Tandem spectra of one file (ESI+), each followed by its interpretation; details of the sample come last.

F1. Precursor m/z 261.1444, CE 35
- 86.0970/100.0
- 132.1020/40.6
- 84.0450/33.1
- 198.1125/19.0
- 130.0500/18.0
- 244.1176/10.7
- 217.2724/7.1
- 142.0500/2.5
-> Neutral formula C11H20N2O5 ([M+H]+); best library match gamma-Glutamylleucine, SMILES CC(C)CC(NC(=O)CCC(N)C(=O)O)C(=O)O. Regioisomers cannot be ruled out by MS2. Observed at 8.8 min.
Peak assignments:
244.1176 C11H18NO5+ (NH3 lost)
198.1125 C10H16NO3+ (CH5NO2 lost)
142.0500 C6H8NO3+
132.1020 C6H14NO2+
130.0500 C5H8NO3+
86.0970 C5H12N+
84.0450 C4H6NO+

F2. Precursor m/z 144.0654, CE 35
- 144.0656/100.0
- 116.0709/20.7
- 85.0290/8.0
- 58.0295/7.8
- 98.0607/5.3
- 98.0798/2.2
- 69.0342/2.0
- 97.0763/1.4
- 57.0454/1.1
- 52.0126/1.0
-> The ion is C6H10NO3+. Confidence 1.00. Observed at 9.2 min.
Peak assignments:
144.0656 C6H10NO3+ (precursor)
116.0709 C5H10NO2+ (CO lost)
98.0607 C5H8NO+ (CH2O2 lost)
85.0290 C4H5O2+ (C2H5NO lost)
69.0342 C4H5O+ (C2H5NO2 lost)
58.0295 C2H4NO+ (C4H6O2 lost)
Ranked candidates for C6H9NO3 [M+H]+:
CNC(=O)C1CCC(=O)O1 (0.23)
3-hydroxy-1-methylpiperidine-2,6-dione, CN1C(=O)CCC(O)C1=O (0.14)
2-(1-hydroxycyclopropyl)-N-methyl-2-oxoacetamide, CNC(=O)C(=O)C1(O)CC1 (0.03)
other (0.60)

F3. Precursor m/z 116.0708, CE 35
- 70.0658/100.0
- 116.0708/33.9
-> The ion is C5H10NO2+. Possibly formed in the source. Confidence 0.98. Observed at 9.3 min.
Peak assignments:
116.0708 C5H10NO2+ (precursor)
70.0658 C4H8N+ (CH2O2 lost)

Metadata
Instrument: Q Exactive
Run type: pooled QC
Method: HILIC positive mode
Sample metadata: material: Bacterial cells; chromatography: HILIC; SeQuant ZIC- pHILIC (150 x 2.1mm,5um)
Data set: Homarine catabolism: Ruegeria pomeroyi DSS-3 comparative metabolomics under homarine and glucose supported growth
